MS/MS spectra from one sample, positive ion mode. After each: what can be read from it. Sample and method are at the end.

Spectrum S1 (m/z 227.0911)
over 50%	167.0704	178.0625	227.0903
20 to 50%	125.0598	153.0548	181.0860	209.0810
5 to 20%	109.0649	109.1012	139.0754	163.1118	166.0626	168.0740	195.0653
Level 4: C11H15O5+. tR 1.7 min.
Annotated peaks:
227.0903 precursor
209.0810 C11H13O4+ loss of H2O
195.0653 C10H11O4+ loss of CH4O
181.0860 C10H13O3+ loss of CH2O2
178.0625 C10H10O3+•
167.0704 C9H11O3+ loss of C2H4O2
166.0626 C9H10O3+•
153.0548 C8H9O3+ loss of C3H6O2
139.0754 C8H11O2+ loss of C3H4O3
125.0598 C7H9O2+
109.1012 C8H13+
109.0649 C7H9O+

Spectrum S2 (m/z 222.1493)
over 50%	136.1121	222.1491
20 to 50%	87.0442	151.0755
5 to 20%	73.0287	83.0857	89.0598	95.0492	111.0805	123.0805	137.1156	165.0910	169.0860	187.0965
Composition C13H20NO2+; not identified further. Confidence 1.00. tR 1.7 min.
Annotated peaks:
222.1491 precursor
165.0910 C10H13O2+ loss of C3H7N
151.0755 C9H11O2+ loss of C4H9N
136.1121 C9H14N+ loss of C4H6O2
123.0805 C8H11O+ loss of C5H9NO
111.0805 C7H11O+
95.0492 C6H7O+
87.0442 C4H7O2+
83.0857 C6H11+
73.0287 C3H5O2+

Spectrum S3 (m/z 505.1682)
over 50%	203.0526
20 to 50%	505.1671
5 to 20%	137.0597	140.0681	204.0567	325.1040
Level 3: C23H30O11 | [M+Na]+ | Hovetrichoside A or isomer | COc1cc(C(CO)C(OC2OC(CO)C(O)C(O)C2O)c2ccc(O)c(OC)c2)ccc1O. Compound class: Phenylpropanoids and polyketides / Stilbenes. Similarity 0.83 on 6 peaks. tR 1.6 min.
Annotated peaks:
505.1671 precursor
325.1040 C17H18NaO5+
203.0526 C6H12NaO6+
137.0597 C8H9O2+

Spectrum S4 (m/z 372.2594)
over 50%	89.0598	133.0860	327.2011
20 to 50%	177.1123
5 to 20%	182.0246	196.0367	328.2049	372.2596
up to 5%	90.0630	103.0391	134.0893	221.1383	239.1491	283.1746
C16H38NO8+; most likely C16H34O8 as [M+NH4]+. No structure assigned. Class: Organooxygen compounds. Confidence 0.94. tR 1.7 min.
Possible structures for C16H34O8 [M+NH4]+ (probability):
CCOCCOCCOCCOCCOCCOCCOCCO (0.20)
other (0.80)
Annotated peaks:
372.2596 precursor
327.2011 C14H31O8+ loss of C2H7N
283.1746 C12H27O7+ loss of C4H11NO
239.1491 C10H23O6+
177.1123 C8H17O4+
133.0860 C6H13O3+
103.0391 C4H7O3+
89.0598 C4H9O2+

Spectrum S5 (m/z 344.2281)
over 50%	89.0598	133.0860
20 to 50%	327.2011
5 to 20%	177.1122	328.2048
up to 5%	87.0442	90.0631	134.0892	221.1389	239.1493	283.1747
heptaethylene glycol, OCCOCCOCCOCCOCCOCCOCCO; C14H30O8, [M+NH4]+. No standard was run. Class: Organooxygen compounds. Confidence 0.96. tR 1.7 min.
Possible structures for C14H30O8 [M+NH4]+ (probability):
heptaethylene glycol, OCCOCCOCCOCCOCCOCCOCCO (0.96)
other (0.04)
Annotated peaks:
327.2011 C14H31O8+ loss of NH3
177.1122 C8H17O4+
133.0860 C6H13O3+
89.0598 C4H9O2+

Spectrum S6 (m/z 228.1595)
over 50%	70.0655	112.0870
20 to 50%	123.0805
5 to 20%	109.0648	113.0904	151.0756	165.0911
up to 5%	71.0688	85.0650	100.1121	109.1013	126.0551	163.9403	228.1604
Composition C12H22NO3+; not identified further. Confidence 1.00. tR 1.4 min.
Annotated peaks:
228.1604 precursor
165.0911 C10H13O2+ loss of C2H9NO
151.0756 C9H11O2+ loss of C3H11NO
123.0805 C8H11O+
109.0648 C7H9O+
85.0650 C5H9O+

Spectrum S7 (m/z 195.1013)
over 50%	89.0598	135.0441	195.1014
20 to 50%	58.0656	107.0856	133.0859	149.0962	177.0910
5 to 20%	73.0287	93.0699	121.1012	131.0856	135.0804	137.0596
Composition C11H15O3+; not identified further. Confidence 1.00. tR 1.4 min.
Annotated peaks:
195.1014 precursor
177.0910 C11H13O2+ loss of H2O
149.0962 C10H13O+ loss of CH2O2
137.0596 C8H9O2+ loss of C3H6O
135.0804 C9H11O+ loss of C2H4O2
135.0441 C8H7O2+ loss of C3H8O
131.0856 C10H11+ loss of CH2O2 + H2O
121.1012 C9H13+ loss of C2H2O3
107.0856 C8H11+ loss of C3H4O3
93.0699 C7H9+
73.0287 C3H5O2+

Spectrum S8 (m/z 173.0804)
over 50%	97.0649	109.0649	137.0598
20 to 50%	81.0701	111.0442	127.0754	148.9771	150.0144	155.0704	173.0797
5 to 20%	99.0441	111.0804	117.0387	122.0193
Composition C8H13O4+; not identified further. Confidence 0.99. tR 1.3 min.
Annotated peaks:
173.0797 precursor
155.0704 C8H11O3+ loss of H2O
137.0598 C8H9O2+ loss of 2 H2O
127.0754 C7H11O2+ loss of CH2O2
111.0804 C7H11O+ loss of CH2O3
111.0442 C6H7O2+ loss of C2H6O2
109.0649 C7H9O+ loss of CH2O2 + H2O
99.0441 C5H7O2+ loss of C3H6O2
97.0649 C6H9O+ loss of C2H4O3
81.0701 C6H9+ loss of C2H4O4

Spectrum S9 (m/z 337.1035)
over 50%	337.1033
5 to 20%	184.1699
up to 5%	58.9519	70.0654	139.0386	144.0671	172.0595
Unassigned. tR 1.5 min.

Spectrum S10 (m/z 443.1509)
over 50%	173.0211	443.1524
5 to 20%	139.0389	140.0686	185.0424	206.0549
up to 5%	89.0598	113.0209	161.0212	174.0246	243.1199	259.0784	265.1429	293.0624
C18H28NaO11+; most likely C18H28O11 as [M+Na]+. No structure assigned. Confidence 0.93. tR 1.5 min.
Annotated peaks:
443.1524 precursor
293.0624 C12H14NaO7+
265.1429 C15H21O4+
259.0784 C9H16NaO7+
243.1199 C10H20NaO5+
206.0549 C9H11NaO4+•
185.0424 C6H10NaO5+
173.0211 C8H6NaO3+
161.0212 C7H6NaO3+
139.0389 C7H7O3+
113.0209 C3H6NaO3+
89.0598 C4H9O2+

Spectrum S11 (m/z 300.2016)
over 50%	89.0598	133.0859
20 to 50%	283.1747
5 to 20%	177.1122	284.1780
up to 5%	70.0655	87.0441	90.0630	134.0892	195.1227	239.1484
Hexaethylene glycol, OCCOCCOCCOCCOCCOCCO; C12H26O7, [M+NH4]+. No standard was run. Class: Organooxygen compounds. Confidence 0.94. tR 1.5 min.
Possible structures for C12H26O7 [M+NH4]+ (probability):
Hexaethylene glycol, OCCOCCOCCOCCOCCOCCO (0.94)
other (0.06)
Annotated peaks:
283.1747 C12H27O7+ loss of NH3
133.0859 C6H13O3+
89.0598 C4H9O2+

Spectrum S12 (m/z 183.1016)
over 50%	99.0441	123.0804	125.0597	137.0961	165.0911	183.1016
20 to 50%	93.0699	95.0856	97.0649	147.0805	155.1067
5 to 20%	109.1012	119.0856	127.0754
Composition C10H15O3+; not identified further. Confidence 1.00. tR 1.5 min.
Annotated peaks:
183.1016 precursor
165.0911 C10H13O2+ loss of H2O
155.1067 C9H15O2+ loss of CO
147.0805 C10H11O+ loss of 2 H2O
137.0961 C9H13O+ loss of CH2O2
127.0754 C7H11O2+ loss of C3H4O
125.0597 C7H9O2+ loss of C3H6O
123.0804 C8H11O+ loss of C2H4O2
119.0856 C9H11+ loss of CH2O2 + H2O
109.1012 C8H13+ loss of C2H2O3
99.0441 C5H7O2+ loss of C5H8O
97.0649 C6H9O+ loss of C4H6O2
95.0856 C7H11+ loss of C3H4O3
93.0699 C7H9+ loss of C3H6O3

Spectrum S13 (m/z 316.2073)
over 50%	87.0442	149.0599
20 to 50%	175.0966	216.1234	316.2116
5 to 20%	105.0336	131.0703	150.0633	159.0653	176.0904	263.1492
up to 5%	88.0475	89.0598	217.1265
Unassigned. tR 1.5 min.

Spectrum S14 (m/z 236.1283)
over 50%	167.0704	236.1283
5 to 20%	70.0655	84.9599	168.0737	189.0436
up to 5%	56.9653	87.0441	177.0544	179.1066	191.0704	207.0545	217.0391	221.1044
Composition C13H18NO3+; not identified further. Confidence 0.98. tR 1.5 min.
Annotated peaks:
236.1283 precursor
191.0704 C11H11O3+ loss of C2H7N
179.1066 C11H15O2+ loss of C2H3NO
177.0544 C10H9O3+ loss of C3H9N
167.0704 C9H11O3+ loss of C4H7N
87.0441 C4H7O2+
70.0655 C4H8N+

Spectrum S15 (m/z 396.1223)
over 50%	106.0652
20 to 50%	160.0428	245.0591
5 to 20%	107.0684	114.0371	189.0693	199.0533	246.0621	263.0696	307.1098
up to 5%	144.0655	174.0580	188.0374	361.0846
C17H22N3O6S+; most likely C17H21N3O6S as [M+H]+. No structure assigned. Class: Carboxylic acids and derivatives. Confidence 0.99. tR 1.5 min.
Possible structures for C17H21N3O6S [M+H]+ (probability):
CC1(C)SC(C(NC(=O)C(N)c2ccccc2)C(=O)O)N(C=O)C1C(=O)O (0.30)
CC1(C)SC(C(NC(=O)C(NC=O)c2ccccc2)C(=O)O)NC1C(=O)O (in silico) (0.06)
other (0.64)
Annotated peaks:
361.0846 C17H17N2O5S+ loss of H2O + NH3
307.1098 C15H19N2O3S+ loss of C2H3NO3
263.0696 C9H15N2O5S+
245.0591 C9H13N2O4S+
160.0428 C6H10NO2S+
114.0371 C5H8NS+
106.0652 C7H8N+

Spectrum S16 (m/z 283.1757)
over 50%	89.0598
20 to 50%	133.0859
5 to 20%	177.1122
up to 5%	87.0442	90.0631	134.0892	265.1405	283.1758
Level 2: Hexaethylene glycol | C12H26O7 | [M+H]+ | C(COCCO)OCCOCCOCCOCCO Stereochemistry is not determined. (Organooxygen compounds). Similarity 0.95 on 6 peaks. Possibly an in-source product of S11. tR 1.5 min.
Annotated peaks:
283.1758 precursor
177.1122 C8H17O4+
133.0859 C6H13O3+
89.0598 C4H9O2+
87.0442 C4H7O2+

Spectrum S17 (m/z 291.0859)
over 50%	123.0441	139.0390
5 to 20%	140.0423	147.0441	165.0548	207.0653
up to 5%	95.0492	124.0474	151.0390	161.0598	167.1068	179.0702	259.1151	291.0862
[M+H]+ of epicatechin (C15H14O6); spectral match. Oc1cc(O)c2c(c1)OC(c1ccc(O)c(O)c1)C(O)C2 Could also be 3`,4,4`,5,7-Pentahydroxyflavan (Oc1cc(O)c2c(c1)OC(c1ccc(O)c(O)c1)CC2O). Belongs to Phenylpropanoids and polyketides > Flavonoids. tR 1.5 min.
Annotated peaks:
291.0862 precursor
207.0653 C11H11O4+ loss of C4H4O2
179.0702 C10H11O3+
165.0548 C9H9O3+
161.0598 C10H9O2+
151.0390 C8H7O3+
147.0441 C9H7O2+
139.0390 C7H7O3+
123.0441 C7H7O2+
95.0492 C6H7O+

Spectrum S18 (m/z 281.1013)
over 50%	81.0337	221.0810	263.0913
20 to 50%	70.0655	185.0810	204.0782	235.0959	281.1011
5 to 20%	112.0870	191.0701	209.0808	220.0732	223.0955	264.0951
Precursor ion composition C14H17O6+; no structure assigned. tR 1.7 min.
Annotated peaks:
281.1011 precursor
263.0913 C14H15O5+ loss of H2O
235.0959 C13H15O4+ loss of CH2O2
223.0955 C12H15O4+ loss of C2H2O2
221.0810 C12H13O4+ loss of C2H4O2
220.0732 C12H12O4+•
209.0808 C11H13O4+ loss of C3H4O2
204.0782 C12H12O3+•
191.0701 C11H11O3+ loss of C3H6O3
185.0810 C9H13O4+ loss of C5H4O2
81.0337 C5H5O+

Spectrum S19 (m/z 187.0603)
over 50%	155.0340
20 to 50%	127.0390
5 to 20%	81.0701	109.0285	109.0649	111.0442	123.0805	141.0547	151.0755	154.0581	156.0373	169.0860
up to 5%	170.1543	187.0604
C8H11O5+; most likely C8H10O5 as [M+H]+. No structure assigned. Confidence 0.95. tR 1.6 min.
Possible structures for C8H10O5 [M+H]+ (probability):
5,6-dimethoxybenzene-1,2,4-triol, COc1c(O)cc(O)c(O)c1OC (0.08)
3,6-dimethoxybenzene-1,2,4-triol, COc1cc(O)c(OC)c(O)c1O (in silico) (0.07)
2,4-dimethoxybenzene-1,3,5-triol, COc1c(O)cc(O)c(OC)c1O (0.04)
4R-Talactone B, COC(=O)CC1=C(O)C(=O)OC1C (0.04)
other (0.77)
Annotated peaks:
187.0604 precursor
155.0340 C7H7O4+ loss of CH4O
141.0547 C7H9O3+ loss of CH2O2
127.0390 C6H7O3+ loss of C2H4O2
111.0442 C6H7O2+ loss of C2H4O3
109.0649 C7H9O+ loss of CH2O4
109.0285 C6H5O2+ loss of C2H6O3
81.0701 C6H9+

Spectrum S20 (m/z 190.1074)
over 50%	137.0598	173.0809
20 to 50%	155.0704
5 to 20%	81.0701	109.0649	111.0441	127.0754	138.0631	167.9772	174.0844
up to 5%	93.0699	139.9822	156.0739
Composition C8H16NO4+; not identified further. Confidence 1.00. tR 1.4 min.
Annotated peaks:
173.0809 C8H13O4+ loss of NH3
155.0704 C8H11O3+ loss of H2O + NH3
137.0598 C8H9O2+ loss of 2 H2O + NH3
127.0754 C7H11O2+ loss of CH5NO2
111.0441 C6H7O2+ loss of C2H9NO2
109.0649 C7H9O+ loss of CH7NO3
81.0701 C6H9+

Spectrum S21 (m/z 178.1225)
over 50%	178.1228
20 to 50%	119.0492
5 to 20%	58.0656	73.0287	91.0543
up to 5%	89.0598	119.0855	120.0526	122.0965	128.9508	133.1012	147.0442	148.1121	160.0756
Composition C11H16NO+; not identified further. Confidence 1.00. tR 1.7 min.
Possible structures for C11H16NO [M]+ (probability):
(2-formylphenyl)methyl-trimethylazanium, C[N+](C)(C)Cc1ccccc1C=O (0.16)
trimethyl(phenacyl)azanium, C[N+](C)(C)CC(=O)c1ccccc1 (0.09)
(3-formylphenyl)methyl-trimethylazanium, C[N+](C)(C)Cc1cccc(C=O)c1 (0.06)
other (0.69)
Annotated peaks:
178.1228 precursor
148.1121 C10H14N+ loss of CH2O
133.1012 C10H13+ loss of CH3NO
122.0965 C8H12N+ loss of C3H4O
119.0492 C8H7O+ loss of C3H9N
91.0543 C7H7+ loss of C4H9NO
58.0656 C3H8N+

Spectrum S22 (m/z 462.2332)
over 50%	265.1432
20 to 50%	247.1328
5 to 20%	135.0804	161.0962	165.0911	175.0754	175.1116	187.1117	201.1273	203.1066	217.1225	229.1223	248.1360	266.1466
C21H36NO10+; most likely C21H32O10 as [M+NH4]+. No structure assigned. Class: Prenol lipids. Confidence 0.99. tR 1.6 min.
Possible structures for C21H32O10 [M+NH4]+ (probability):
dihydrophaseic acid 4-O-glucoside, CC(C=CC1(O)C2(C)COC1(C)CC(OC1OC(CO)C(O)C(O)C1O)C2)=CC(=O)O (0.28)
CC1C2(OC3OC(CO)C(O)C(O)C3O)CC34CC(=O)OC3(CC(O)C4C)C1(C)CO2 (0.05)
other (0.67)
Annotated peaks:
265.1432 C15H21O4+
247.1328 C15H19O3+
229.1223 C15H17O2+
217.1225 C14H17O2+
203.1066 C13H15O2+
201.1273 C14H17O+
187.1117 C13H15O+
175.1116 C12H15O+
175.0754 C11H11O2+
165.0911 C10H13O2+
161.0962 C11H13O+
135.0804 C9H11O+

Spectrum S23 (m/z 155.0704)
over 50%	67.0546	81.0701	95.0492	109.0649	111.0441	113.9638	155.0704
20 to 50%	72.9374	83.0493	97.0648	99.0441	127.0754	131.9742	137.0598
Composition C8H11O3+; not identified further. Confidence 1.00. tR 1.4 min.
Annotated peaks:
155.0704 precursor
137.0598 C8H9O2+ loss of H2O
127.0754 C7H11O2+ loss of CO
111.0441 C6H7O2+ loss of C2H4O
109.0649 C7H9O+ loss of CH2O2
99.0441 C5H7O2+ loss of C3H4O
97.0648 C6H9O+ loss of C2H2O2
95.0492 C6H7O+ loss of C2H4O2
83.0493 C5H7O+ loss of C3H4O2
81.0701 C6H9+ loss of C2H2O3
67.0546 C5H7+ loss of C3H4O3

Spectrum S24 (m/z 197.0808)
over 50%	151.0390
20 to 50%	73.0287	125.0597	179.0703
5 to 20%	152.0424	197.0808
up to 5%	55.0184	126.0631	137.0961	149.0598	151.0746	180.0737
Composition C10H13O4+; not identified further. Class: Organooxygen compounds. Confidence 1.00. tR 1.7 min.
Annotated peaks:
197.0808 precursor
179.0703 C10H11O3+ loss of H2O
151.0746 C9H11O2+ loss of CH2O2
151.0390 C8H7O3+ loss of C2H6O
125.0597 C7H9O2+ loss of C3H4O2
73.0287 C3H5O2+

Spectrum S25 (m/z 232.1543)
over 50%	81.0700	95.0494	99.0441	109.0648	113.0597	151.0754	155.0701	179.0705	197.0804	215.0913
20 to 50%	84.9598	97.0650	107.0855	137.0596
C11H22NO4+; most likely C11H18O4 as [M+NH4]+. No structure assigned. Confidence 0.95. tR 1.3 min.
Annotated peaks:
155.0701 C8H11O3+ loss of C3H11NO
151.0754 C9H11O2+ loss of C2H11NO2
137.0596 C8H9O2+ loss of C3H13NO2
113.0597 C6H9O2+
109.0648 C7H9O+
107.0855 C8H11+
99.0441 C5H7O2+
97.0650 C6H9O+
95.0494 C6H7O+
81.0700 C6H9+

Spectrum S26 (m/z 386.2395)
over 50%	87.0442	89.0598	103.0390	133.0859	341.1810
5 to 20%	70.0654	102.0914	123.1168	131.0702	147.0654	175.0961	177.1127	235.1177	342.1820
C16H36NO9+; most likely C16H32O9 as [M+NH4]+. No structure assigned. Confidence 0.96. tR 1.7 min.
Possible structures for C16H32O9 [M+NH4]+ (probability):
CCOC(=O)COCCOCCOCCOCCOCCOCCO (0.11)
OCCOCCOCCOC=COCCOCCOCCOCCO (in silico) (0.03)
other (0.86)
Annotated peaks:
341.1810 C14H29O9+ loss of C2H7N
177.1127 C8H17O4+
175.0961 C8H15O4+
147.0654 C6H11O4+
133.0859 C6H13O3+
131.0702 C6H11O3+
123.1168 C9H15+
103.0390 C4H7O3+
89.0598 C4H9O2+
87.0442 C4H7O2+

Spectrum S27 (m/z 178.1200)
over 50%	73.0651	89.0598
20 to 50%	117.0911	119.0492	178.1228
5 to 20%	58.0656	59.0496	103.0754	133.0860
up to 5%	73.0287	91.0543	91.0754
Composition C11H16NO+; not identified further. Confidence 0.92. tR 1.5 min.
Annotated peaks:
178.1228 precursor
119.0492 C8H7O+ loss of C3H9N
91.0543 C7H7+ loss of C4H9NO
73.0651 C4H9O+
59.0496 C3H7O+
58.0656 C3H8N+

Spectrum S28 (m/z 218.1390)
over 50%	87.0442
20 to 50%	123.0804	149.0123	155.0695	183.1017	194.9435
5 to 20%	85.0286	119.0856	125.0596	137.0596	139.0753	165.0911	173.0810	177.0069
C10H20NO4+; most likely C10H16O4 as [M+NH4]+. No structure assigned. Confidence 0.91. tR 1.3 min.
Annotated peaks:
183.1017 C10H15O3+ loss of H2O + NH3
173.0810 C8H13O4+ loss of C2H7N
165.0911 C10H13O2+ loss of 2 H2O + NH3
155.0695 C8H11O3+ loss of C2H9NO
139.0753 C8H11O2+ loss of C2H9NO2
137.0596 C8H9O2+ loss of C2H11NO2
125.0596 C7H9O2+ loss of C3H11NO2
123.0804 C8H11O+ loss of C2H9NO3
119.0856 C9H11+ loss of CH9NO4
87.0442 C4H7O2+
85.0286 C4H5O2+

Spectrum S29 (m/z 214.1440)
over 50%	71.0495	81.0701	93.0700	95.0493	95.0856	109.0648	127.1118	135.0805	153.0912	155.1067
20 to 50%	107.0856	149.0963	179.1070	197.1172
C11H20NO3+; most likely C11H16O3 as [M+NH4]+. No structure assigned. Confidence 0.96. tR 1.6 min.
Annotated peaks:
197.1172 C11H17O3+ loss of NH3
179.1070 C11H15O2+ loss of H2O + NH3
155.1067 C9H15O2+ loss of C2H5NO
153.0912 C9H13O2+ loss of C2H7NO
149.0963 C10H13O+ loss of CH7NO2
135.0805 C9H11O+ loss of C2H9NO2
127.1118 C8H15O+ loss of C3H5NO2
109.0648 C7H9O+
107.0856 C8H11+
95.0856 C7H11+
95.0493 C6H7O+
93.0700 C7H9+
81.0701 C6H9+
71.0495 C4H7O+

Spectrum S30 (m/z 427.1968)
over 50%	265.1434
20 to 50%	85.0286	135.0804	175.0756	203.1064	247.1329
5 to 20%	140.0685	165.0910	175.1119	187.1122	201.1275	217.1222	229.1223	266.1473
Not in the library, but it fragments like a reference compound (CC(C=CC1(O)C2(C)COC1(C)CC(OC1OC(CO)C(O)C(O)C1O)C2)=CC(=O)O) offset by -18.0106 = -H2O. Ion formula C21H31O9+. The formula is firmer than the structure. tR 1.6 min.
Annotated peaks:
265.1434 C15H21O4+
247.1329 C15H19O3+
229.1223 C15H17O2+
217.1222 C14H17O2+
201.1275 C14H17O+
187.1122 C13H15O+
175.0756 C11H11O2+
135.0804 C9H11O+
85.0286 C4H5O2+

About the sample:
Source: Homo sapiens
Mass spectrometer: Q Exactive
Study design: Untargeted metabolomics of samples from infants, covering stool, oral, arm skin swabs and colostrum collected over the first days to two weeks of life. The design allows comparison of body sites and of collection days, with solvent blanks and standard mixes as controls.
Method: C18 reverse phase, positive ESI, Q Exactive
Material: oral cavity swab
Extract: ethanol-water (9:1)
Time: day 0
